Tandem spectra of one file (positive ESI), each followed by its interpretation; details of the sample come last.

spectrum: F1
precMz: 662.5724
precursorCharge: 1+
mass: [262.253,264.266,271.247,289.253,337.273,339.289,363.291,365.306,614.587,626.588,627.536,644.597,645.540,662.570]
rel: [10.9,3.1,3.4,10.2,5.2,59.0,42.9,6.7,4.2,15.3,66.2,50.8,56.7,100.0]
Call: [M+NH4]+ of DG 18:1_20:3, C41H72O5 (rule-based lipid annotation). Chain lengths come from the fragments; sn-positions and double-bond positions are open. Retention 467 s.
Assigned peaks: 662.570 C41H76NO5+ precursor | 627.536 C41H71O4+ (loss of H2O + NH3) | 365.306 C23H41O3+ | 363.291 C23H39O3+ | 339.289 C21H39O3+ | 337.273 C21H37O3+ | 289.253 C20H33O+ | 262.253 C18H32N+

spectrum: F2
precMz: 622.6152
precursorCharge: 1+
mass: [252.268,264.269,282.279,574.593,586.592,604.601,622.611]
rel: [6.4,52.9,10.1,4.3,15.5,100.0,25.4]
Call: [M+H]+ of Cer 18:1;O2/22:0, C40H79NO3 (rule-based lipid annotation). Double-bond positions are not determined. Retention 502 s.
Assigned peaks: 622.611 C40H80NO3+ precursor | 604.601 C40H78NO2+ (loss of H2O) | 586.592 C40H76NO+ (loss of 2 H2O) | 574.593 C39H76NO+ (loss of CH4O2) | 282.279 C18H36NO+ | 264.269 C18H34N+ | 252.268 C17H34N+

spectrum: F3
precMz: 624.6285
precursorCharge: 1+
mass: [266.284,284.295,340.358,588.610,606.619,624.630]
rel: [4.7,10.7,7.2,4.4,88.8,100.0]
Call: [M+H]+ of Cer 40:0;O2, C40H81NO3; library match, given at the level the spectrum supports. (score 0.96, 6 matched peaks). Retention 513 s.
Assigned peaks: 624.630 C40H82NO3+ precursor | 606.619 C40H80NO2+ (loss of H2O) | 588.610 C40H78NO+ (loss of 2 H2O) | 340.358 C22H46NO+ | 284.295 C18H38NO+ | 266.284 C18H36N+

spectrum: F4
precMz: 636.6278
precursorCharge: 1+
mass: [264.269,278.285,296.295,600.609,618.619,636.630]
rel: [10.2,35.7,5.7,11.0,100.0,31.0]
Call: Composition C41H82NO3+; not identified further. Retention 513 s.
Assigned peaks: 636.630 C41H82NO3+ precursor | 618.619 C41H80NO2+ (loss of H2O) | 600.609 C41H78NO+ (loss of 2 H2O) | 296.295 C19H38NO+ | 278.285 C19H36N+ | 264.269 C18H34N+

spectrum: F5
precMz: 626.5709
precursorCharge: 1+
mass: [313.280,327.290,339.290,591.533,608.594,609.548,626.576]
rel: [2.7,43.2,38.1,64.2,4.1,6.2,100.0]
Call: Head-group and chain ions give diacylglycerol: DG 17:0_18:1, C38H72O5, [M+NH4]+. Retention 485 s.
Assigned peaks: 626.576 C38H76NO5+ precursor | 609.548 C38H73O5+ (loss of NH3) | 591.533 C38H71O4+ (loss of H2O + NH3) | 339.290 C21H39O3+ | 327.290 C20H39O3+

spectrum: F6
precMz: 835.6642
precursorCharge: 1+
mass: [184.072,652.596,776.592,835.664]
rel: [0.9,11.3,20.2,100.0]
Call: [M+Na]+ of SM 42:2;O2, C47H93N2O6P. Retention 486 s.
Assigned peaks: 835.664 C47H93N2NaO6P+ precursor | 776.592 C44H84NNaO6P+ (loss of C3H9N)

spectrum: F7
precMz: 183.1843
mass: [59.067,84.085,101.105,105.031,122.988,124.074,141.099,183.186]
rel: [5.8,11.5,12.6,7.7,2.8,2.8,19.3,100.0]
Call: No confident match or formula. Retention 490 s.

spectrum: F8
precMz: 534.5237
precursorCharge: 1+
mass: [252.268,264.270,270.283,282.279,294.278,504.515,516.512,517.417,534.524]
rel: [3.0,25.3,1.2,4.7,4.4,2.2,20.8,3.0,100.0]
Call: Level 3: Cer 18:1;O2/17:0 | C35H69NO3 | [M+H-H2O]+. Double-bond positions are not determined. Retention 507 s.
Assigned peaks: 534.524 C35H68NO2+ precursor | 516.512 C35H66NO+ (loss of H2O) | 504.515 C34H66NO+ (loss of CH2O) | 294.278 C19H36NO+ | 282.279 C18H36NO+ | 264.270 C18H34N+ | 252.268 C17H34N+

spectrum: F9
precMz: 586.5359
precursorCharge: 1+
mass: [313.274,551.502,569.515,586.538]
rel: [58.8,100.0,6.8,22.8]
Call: C35H72NO5+; most likely C35H68O5 as [M+NH4]+. No structure assigned. Likely class: Glycerolipids. Retention 472 s.
Assigned peaks: 586.538 C35H72NO5+ precursor | 569.515 C35H69O5+ (loss of NH3) | 551.502 C35H67O4+ (loss of H2O + NH3) | 313.274 C19H37O3+

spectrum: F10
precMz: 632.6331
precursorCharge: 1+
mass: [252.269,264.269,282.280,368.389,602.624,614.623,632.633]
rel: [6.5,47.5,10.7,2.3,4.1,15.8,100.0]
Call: Composition C42H82NO2+; not identified further. Retention 533 s.
Assigned peaks: 632.633 C42H82NO2+ precursor | 614.623 C42H80NO+ (loss of H2O) | 602.624 C41H80NO+ (loss of CH2O) | 368.389 C24H50NO+ | 282.280 C18H36NO+ | 264.269 C18H34N+ | 252.269 C17H34N+

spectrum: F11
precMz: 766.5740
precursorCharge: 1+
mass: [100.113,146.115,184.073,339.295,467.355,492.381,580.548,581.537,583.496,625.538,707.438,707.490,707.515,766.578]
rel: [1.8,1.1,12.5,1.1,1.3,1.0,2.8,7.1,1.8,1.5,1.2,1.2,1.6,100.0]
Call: Lipid: PC O-36:5 (C44H80NO7P, [M+H]+). Only the total of carbons and double bonds is known. Retention 480 s.
Assigned peaks: 766.578 C44H81NO7P+ precursor | 580.548 C40H70NO+ | 492.381 C26H55NO5P+ | 467.355 C27H50NO3P+• | 184.073 C5H15NO4P+ | 100.113 C6H14N+

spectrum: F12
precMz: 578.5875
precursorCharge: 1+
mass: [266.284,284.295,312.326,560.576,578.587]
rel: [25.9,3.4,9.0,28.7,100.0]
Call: Composition C38H76NO2+; not identified further. Retention 484 s.
Assigned peaks: 578.587 C38H76NO2+ precursor | 560.576 C38H74NO+ (loss of H2O) | 312.326 C20H42NO+ | 284.295 C18H38NO+ | 266.284 C18H36N+

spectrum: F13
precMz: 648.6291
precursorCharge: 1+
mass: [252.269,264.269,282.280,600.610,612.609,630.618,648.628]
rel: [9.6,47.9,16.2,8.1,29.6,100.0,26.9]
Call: Head-group and chain ions give ceramide: Cer 18:1;O2/24:1, C42H81NO3, [M+H]+. Retention 505 s.
Assigned peaks: 648.628 C42H82NO3+ precursor | 630.618 C42H80NO2+ (loss of H2O) | 612.609 C42H78NO+ (loss of 2 H2O) | 600.610 C41H78NO+ (loss of CH4O2) | 282.280 C18H36NO+ | 264.269 C18H34N+ | 252.269 C17H34N+

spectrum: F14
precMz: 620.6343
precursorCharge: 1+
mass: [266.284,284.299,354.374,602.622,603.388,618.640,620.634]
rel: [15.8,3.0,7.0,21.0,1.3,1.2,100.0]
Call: Composition C41H82NO2+; not identified further. Retention 528 s.
Assigned peaks: 620.634 C41H82NO2+ precursor | 602.622 C41H80NO+ (loss of H2O) | 354.374 C23H48NO+ | 266.284 C18H36N+

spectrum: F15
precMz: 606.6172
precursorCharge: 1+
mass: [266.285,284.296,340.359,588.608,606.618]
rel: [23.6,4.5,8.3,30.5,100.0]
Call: Composition C40H80NO2+; not identified further. Likely class: Sphingolipids. Retention 513 s.
Assigned peaks: 606.618 C40H80NO2+ precursor | 588.608 C40H78NO+ (loss of H2O) | 340.359 C22H46NO+ | 284.296 C18H38NO+ | 266.285 C18H36N+
Structure candidates for C40H79NO2 [M+H]+, most likely first: N-[(E,2S,3R)-3-hydroxyoctadec-4-en-2-yl]docosanamide, CCCCCCCCCCCCCC=CC(O)C(C)NC(=O)CCCCCCCCCCCCCCCCCCCCC 43% | CCCCCCCCCCCCCC=CC(O)CCNC(=O)CCCCCCCCCCCCCCCCCCCCC (in silico) 3% | CCCCCCCCCCCCCC=CCC(CO)NC(=O)CCCCCCCCCCCCCCCCCCCCC (in silico) 3% | something else 51%

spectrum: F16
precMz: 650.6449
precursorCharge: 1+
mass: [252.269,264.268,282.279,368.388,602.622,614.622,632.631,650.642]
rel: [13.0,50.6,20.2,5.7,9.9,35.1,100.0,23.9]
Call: [M+H]+ of Cer 18:1;O2/24:0, C42H83NO3 (rule-based lipid annotation). Retention 531 s.
Assigned peaks: 650.642 C42H84NO3+ precursor | 614.622 C42H80NO+ (loss of 2 H2O) | 602.622 C41H80NO+ (loss of CH4O2) | 368.388 C24H50NO+ | 282.279 C18H36NO+ | 264.268 C18H34N+ | 252.269 C17H34N+

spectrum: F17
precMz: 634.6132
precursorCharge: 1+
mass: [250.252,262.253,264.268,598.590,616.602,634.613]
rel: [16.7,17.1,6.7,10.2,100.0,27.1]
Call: C41H80NO3+; most likely C41H79NO3 as [M+H]+. No structure assigned. Retention 495 s.
Assigned peaks: 634.613 C41H80NO3+ precursor | 616.602 C41H78NO2+ (loss of H2O) | 598.590 C41H76NO+ (loss of 2 H2O) | 264.268 C18H34N+ | 262.253 C18H32N+ | 250.252 C17H32N+

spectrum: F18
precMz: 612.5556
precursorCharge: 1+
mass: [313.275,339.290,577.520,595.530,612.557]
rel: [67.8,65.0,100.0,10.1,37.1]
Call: Level 3: DG 16:0_18:1 | C37H70O5 | [M+NH4]+. Chain lengths come from the fragments; sn-positions and double-bond positions are open. Retention 474 s.
Assigned peaks: 612.557 C37H74NO5+ precursor | 595.530 C37H71O5+ (loss of NH3) | 577.520 C37H69O4+ (loss of H2O + NH3) | 339.290 C21H39O3+ | 313.275 C19H37O3+

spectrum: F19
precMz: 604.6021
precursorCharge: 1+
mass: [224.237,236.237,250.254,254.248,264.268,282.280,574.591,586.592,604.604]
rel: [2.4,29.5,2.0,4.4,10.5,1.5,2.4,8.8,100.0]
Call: Composition C40H78NO2+; not identified further. Likely class: Sphingolipids. Retention 508 s.
Assigned peaks: 604.604 C40H78NO2+ precursor | 586.592 C40H76NO+ (loss of H2O) | 574.591 C39H76NO+ (loss of CH2O) | 282.280 C18H36NO+ | 264.268 C18H34N+ | 254.248 C16H32NO+ | 250.254 C17H32N+ | 236.237 C16H30N+ | 224.237 C15H30N+

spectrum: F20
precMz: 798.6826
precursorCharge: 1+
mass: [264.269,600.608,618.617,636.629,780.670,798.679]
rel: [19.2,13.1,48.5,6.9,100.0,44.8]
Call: C47H92NO8+; most likely C47H91NO8 as [M+H]+. No structure assigned. Retention 486 s.
Assigned peaks: 798.679 C47H92NO8+ precursor | 780.670 C47H90NO7+ (loss of H2O) | 636.629 C41H82NO3+ | 618.617 C41H80NO2+ | 600.608 C41H78NO+ | 264.269 C18H34N+

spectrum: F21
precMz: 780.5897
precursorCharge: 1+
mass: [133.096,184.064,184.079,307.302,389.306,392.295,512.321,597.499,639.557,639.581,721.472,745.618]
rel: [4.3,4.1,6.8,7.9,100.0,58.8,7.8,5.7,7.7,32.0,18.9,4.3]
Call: Composition C45H83NO7P+; not identified further. Likely class: Glycerophospholipids. Retention 459 s.
Assigned peaks: 597.499 C36H70O4P+ | 389.306 C25H41O3+ | 307.302 C21H39O+

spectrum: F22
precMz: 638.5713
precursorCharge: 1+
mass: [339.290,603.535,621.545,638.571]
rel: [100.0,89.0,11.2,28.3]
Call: diacylglycerol; DG 18:1_18:1; C39H72O5; [M+NH4]+. Double-bond positions are not determined. Retention 479 s.
Assigned peaks: 638.571 C39H76NO5+ precursor | 621.545 C39H73O5+ (loss of NH3) | 603.535 C39H71O4+ (loss of H2O + NH3) | 339.290 C21H39O3+

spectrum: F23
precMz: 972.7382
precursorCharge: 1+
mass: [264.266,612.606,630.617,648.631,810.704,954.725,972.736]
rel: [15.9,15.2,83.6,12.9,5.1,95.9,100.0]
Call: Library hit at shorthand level: Hex2Cer 42:2;O2 | C54H101NO13 | [M+H]+. Only the total of carbons and double bonds is known. Retention 458 s.
Assigned peaks: 972.736 C54H102NO13+ precursor | 954.725 C54H100NO12+ (loss of H2O) | 630.617 C42H80NO2+

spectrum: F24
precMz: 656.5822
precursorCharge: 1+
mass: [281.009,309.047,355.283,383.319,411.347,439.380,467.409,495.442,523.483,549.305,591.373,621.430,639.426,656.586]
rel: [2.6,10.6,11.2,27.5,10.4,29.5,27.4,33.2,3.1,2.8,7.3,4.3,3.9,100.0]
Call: [M+NH4]+ of TG 36:0, C39H74O6 (rule-based lipid annotation). Only the total of carbons and double bonds is known. Retention 520 s.
Assigned peaks: 656.586 C39H78NO6+ precursor | 495.442 C31H59O4+ | 467.409 C29H55O4+ | 439.380 C27H51O4+ | 411.347 C25H47O4+ | 355.283 C21H39O4+

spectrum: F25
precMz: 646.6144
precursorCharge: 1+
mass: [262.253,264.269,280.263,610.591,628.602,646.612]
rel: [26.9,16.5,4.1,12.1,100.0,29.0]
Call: Composition C42H80NO3+; not identified further. Likely class: Sphingolipids. Retention 485 s.
Assigned peaks: 646.612 C42H80NO3+ precursor | 628.602 C42H78NO2+ (loss of H2O) | 610.591 C42H76NO+ (loss of 2 H2O) | 280.263 C18H34NO+ | 264.269 C18H34N+ | 262.253 C18H32N+

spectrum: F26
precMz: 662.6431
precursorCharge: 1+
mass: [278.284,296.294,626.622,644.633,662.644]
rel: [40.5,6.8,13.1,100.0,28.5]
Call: Composition C43H84NO3+; not identified further. Likely class: Sphingolipids. Retention 513 s.
Assigned peaks: 662.644 C43H84NO3+ precursor | 644.633 C43H82NO2+ (loss of H2O) | 626.622 C43H80NO+ (loss of 2 H2O) | 296.294 C19H38NO+ | 278.284 C19H36N+

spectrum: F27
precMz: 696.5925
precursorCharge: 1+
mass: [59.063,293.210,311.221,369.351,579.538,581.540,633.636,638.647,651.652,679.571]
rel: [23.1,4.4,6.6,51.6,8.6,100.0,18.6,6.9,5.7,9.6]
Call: Composition C45H78NO4+; not identified further. Likely class: Steroids and steroid derivatives. Retention 526 s.
Assigned peaks: 679.571 C45H75O4+ (loss of NH3) | 369.351 C27H45+ | 311.221 C18H31O4+ | 293.210 C18H29O3+

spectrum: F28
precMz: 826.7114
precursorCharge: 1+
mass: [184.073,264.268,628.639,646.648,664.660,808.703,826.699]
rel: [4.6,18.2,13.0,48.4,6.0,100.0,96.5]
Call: C49H96NO8+; most likely C49H95NO8 as [M+H]+. No structure assigned. Retention 512 s.
Assigned peaks: 808.703 C49H94NO7+ (loss of H2O) | 664.660 C43H86NO3+ | 646.648 C43H84NO2+ | 628.639 C43H82NO+ | 264.268 C18H34N+

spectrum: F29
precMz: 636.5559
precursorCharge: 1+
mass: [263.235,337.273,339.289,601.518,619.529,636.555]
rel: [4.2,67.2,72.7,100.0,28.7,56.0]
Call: Fragments are those of a diacylglycerol. Mass fits DG 18:1_18:2, C39H70O5, as [M+NH4]+. Double-bond positions are not determined. Retention 456 s.
Assigned peaks: 636.555 C39H74NO5+ precursor | 619.529 C39H71O5+ (loss of NH3) | 601.518 C39H69O4+ (loss of H2O + NH3) | 339.289 C21H39O3+ | 337.273 C21H37O3+

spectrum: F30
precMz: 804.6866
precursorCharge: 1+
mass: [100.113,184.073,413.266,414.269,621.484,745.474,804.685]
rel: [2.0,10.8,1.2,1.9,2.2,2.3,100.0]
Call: Level 3: PC O-38:0 | C46H94NO7P | [M+H]+. Sum composition; the individual chains are not resolved. Retention 522 s.
Assigned peaks: 804.685 C46H95NO7P+ precursor | 621.484 C34H70O7P+ | 413.266 C19H42O7P+ | 184.073 C5H15NO4P+ | 100.113 C6H14N+

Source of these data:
Organism: Homo sapiens
Study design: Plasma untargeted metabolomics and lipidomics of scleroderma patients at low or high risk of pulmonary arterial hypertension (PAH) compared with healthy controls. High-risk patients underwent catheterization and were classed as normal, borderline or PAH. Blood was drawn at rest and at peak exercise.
Run details: method: reversed-phase LC-MS, positive mode, QTOF; treatment: rest; clinical group: scleroderma, high risk, normal pulmonary pressures; material: plasma
Dataset: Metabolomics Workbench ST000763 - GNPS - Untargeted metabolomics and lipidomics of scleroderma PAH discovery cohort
